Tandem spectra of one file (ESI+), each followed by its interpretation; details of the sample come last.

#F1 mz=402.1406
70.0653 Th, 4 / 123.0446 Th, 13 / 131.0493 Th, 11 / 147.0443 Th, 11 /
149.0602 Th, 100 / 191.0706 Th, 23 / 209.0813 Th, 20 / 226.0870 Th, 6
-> Likely formula C17H20O10 ([M+NH4]+, ion C17H24NO10+). CE 40.
Peak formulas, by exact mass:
226.0870: C14H12NO2+ (loss of C3H12O8)
209.0813: C11H13O4+ (loss of C6H11NO6)
191.0706: C11H11O3+
149.0602: C9H9O2+
147.0443: C9H7O2+
131.0493: C9H7O+
123.0446: C7H7O2+
Structure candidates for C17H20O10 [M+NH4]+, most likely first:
O=C1CCC(Cc2ccc(O)c(OC3OC(C(=O)O)C(O)C(O)C3O)c2)O1 (0.18)
O=C1CCC(Cc2ccc(OC3OC(C(=O)O)C(O)C(O)C3O)c(O)c2)O1 (0.10)
other (0.72)

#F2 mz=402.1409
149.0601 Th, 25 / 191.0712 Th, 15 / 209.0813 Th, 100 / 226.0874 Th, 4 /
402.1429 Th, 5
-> Likely formula C17H20O10 ([M+NH4]+, ion C17H24NO10+). CE 25.
Peak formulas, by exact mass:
402.1429: precursor
226.0874: C14H12NO2+ (loss of C3H12O8)
209.0813: C11H13O4+ (loss of C6H11NO6)
191.0712: C11H11O3+
149.0601: C9H9O2+

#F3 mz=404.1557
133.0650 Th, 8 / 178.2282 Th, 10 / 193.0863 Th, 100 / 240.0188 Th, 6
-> Likely formula C17H22O10 ([M+NH4]+, ion C17H26NO10+). CE 20.
Peak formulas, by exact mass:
193.0863: C11H13O3+
133.0650: C9H9O+

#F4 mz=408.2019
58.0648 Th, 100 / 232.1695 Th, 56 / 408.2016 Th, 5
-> The ion is C21H30NO7+. Class: Organooxygen compounds. CE 30.
Peak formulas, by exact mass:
408.2016: precursor
232.1695: C15H22NO+ (loss of C6H8O6)
58.0648: C3H8N+
Structure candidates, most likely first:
O-Desmethyltramadol glucuronide, CN(C)CC1CCCCC1(O)c1cccc(OC2OC(C(=O)O)C(O)C(O)C2O)c1 as [M+H-H2O]+ (0.14)
CN(C)CC1CCCC=C1c1cccc(OC2OC(C(=O)O)C(O)C(O)C2O)c1 as [M+H]+ (in silico) (0.11)
other (0.75)

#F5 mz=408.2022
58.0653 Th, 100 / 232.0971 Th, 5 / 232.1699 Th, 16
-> The ion is C21H30NO7+. Class: Organooxygen compounds. CE 40.
Peak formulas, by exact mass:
232.1699: C15H22NO+ (loss of C6H8O6)
232.0971: C13H14NO3+ (loss of C8H16O4)
58.0653: C3H8N+

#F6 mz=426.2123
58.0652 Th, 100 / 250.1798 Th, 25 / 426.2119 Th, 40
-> Likely formula C21H31NO8 ([M+H]+, ion C21H32NO8+). Class: Organooxygen compounds. CE 25.
Peak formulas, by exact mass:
426.2119: precursor
250.1798: C15H24NO2+ (loss of C6H8O6)
58.0652: C3H8N+
Structure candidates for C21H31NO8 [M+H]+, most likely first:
O-Desmethyltramadol glucuronide, CN(C)CC1CCCCC1(O)c1cccc(OC2OC(C(=O)O)C(O)C(O)C2O)c1 (0.51)
CN(C)CC1CCCCC1(OC1OC(C(=O)O)C(O)C(O)C1O)c1cccc(O)c1 (0.11)
other (0.38)

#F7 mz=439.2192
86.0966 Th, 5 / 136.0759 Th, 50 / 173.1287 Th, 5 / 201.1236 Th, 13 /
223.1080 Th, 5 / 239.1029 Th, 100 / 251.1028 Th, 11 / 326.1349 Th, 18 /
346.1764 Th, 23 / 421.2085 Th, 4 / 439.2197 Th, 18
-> Likely formula C20H30N4O7 ([M+H]+, ion C20H31N4O7+). CE 20.
Peak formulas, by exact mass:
439.2197: precursor
421.2085: C20H29N4O6+ (loss of H2O)
346.1764: C18H24N3O4+ (loss of C2H7NO3)
326.1349: C14H20N3O6+ (loss of C6H11NO)
251.1028: C12H15N2O4+ (loss of C8H16N2O3)
239.1029: C11H15N2O4+
223.1080: C11H15N2O3+
201.1236: C9H17N2O3+
173.1287: C8H17N2O2+
136.0759: C8H10NO+
86.0966: C5H12N+

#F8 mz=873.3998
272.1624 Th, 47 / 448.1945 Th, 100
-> Likely formula C21H31NO8 ([2M+Na]+, ion C42H62N2NaO16+). Class: Organooxygen compounds. Another ion of the same compound would help confirm this. CE 25.
Peak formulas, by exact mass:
448.1945: C21H31NNaO8+
272.1624: C15H23NNaO2+

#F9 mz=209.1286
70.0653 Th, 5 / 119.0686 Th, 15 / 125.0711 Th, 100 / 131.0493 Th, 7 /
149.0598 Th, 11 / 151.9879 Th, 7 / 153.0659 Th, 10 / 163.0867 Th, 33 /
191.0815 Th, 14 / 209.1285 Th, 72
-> The ion is C11H17N2O2+. CE 25.
Peak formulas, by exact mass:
209.1285: precursor
163.0867: C9H11N2O+ (loss of C2H6O)
153.0659: C7H9N2O2+ (loss of C4H8)
149.0598: C9H9O2+ (loss of C2H8N2)
131.0493: C9H7O+ (loss of C2H10N2O)
125.0711: C6H9N2O+ (loss of C5H8O)
70.0653: C4H8N+ (loss of C7H9NO2)

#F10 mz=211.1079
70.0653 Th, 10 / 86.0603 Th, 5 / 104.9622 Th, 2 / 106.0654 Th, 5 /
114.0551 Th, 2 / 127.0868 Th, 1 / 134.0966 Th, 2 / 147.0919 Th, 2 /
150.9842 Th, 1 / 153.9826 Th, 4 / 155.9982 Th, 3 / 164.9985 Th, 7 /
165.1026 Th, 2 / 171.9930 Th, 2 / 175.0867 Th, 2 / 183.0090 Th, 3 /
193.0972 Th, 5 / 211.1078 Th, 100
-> The ion is C10H15N2O3+. Class: Carboxylic acids and derivatives. CE 20.
Peak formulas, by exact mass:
211.1078: precursor
193.0972: C10H13N2O2+ (loss of H2O)
175.0867: C10H11N2O+ (loss of 2 H2O)
165.1026: C9H13N2O+ (loss of CH2O2)
147.0919: C9H11N2+ (loss of CH2O2 + H2O)
134.0966: C9H12N+ (loss of CH3NO3)
127.0868: C6H11N2O+ (loss of C4H4O2)
114.0551: C5H8NO2+ (loss of C5H7NO)
106.0654: C7H8N+ (loss of C3H7NO3)
86.0603: C4H8NO+ (loss of C6H7NO2)
70.0653: C4H8N+ (loss of C6H7NO3)
Structure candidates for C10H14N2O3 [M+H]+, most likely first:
Cyclic-Pro-hyp, O=C1C2CC(O)CN2C(=O)C2CCCN12 (0.17)
Pelopurin A, O=C1C2CCCN2C(=O)C2(O)CCCN12 (0.10)
other (0.73)

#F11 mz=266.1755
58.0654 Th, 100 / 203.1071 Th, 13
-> The ion is C15H24NO3+. CE 30.
Peak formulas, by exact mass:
203.1071: C13H15O2+ (loss of C2H9NO)
58.0654: C3H8N+

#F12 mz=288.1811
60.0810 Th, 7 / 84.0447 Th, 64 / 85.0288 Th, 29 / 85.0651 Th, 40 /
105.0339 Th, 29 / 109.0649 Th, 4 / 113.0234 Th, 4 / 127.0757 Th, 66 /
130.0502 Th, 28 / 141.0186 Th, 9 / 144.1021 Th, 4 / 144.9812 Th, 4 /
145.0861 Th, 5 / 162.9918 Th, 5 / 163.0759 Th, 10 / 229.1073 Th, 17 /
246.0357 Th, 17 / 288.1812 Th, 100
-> CAR 7:1;O, C14H25NO5, [M+H]+; acylcarnitine by its class-specific fragments. CE 25.
Peak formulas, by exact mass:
288.1812: precursor
229.1073: C11H17O5+ (loss of C3H9N)
145.0861: C7H13O3+ (loss of C7H13NO2)
144.1021: C7H14NO2+ (loss of C7H12O3)
141.0186: C6H5O4+ (loss of C8H21NO)
130.0502: C5H8NO3+ (loss of C9H18O2)
127.0757: C7H11O2+ (loss of C7H15NO3)
113.0234: C5H5O3+ (loss of C9H21NO2)
109.0649: C7H9O+ (loss of C7H17NO4)
105.0339: C7H5O+ (loss of C7H21NO4)
85.0651: C5H9O+
85.0288: C4H5O2+
84.0447: C4H6NO+
60.0810: C3H10N+

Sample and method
Source given for the study: Homo sapiens
Project: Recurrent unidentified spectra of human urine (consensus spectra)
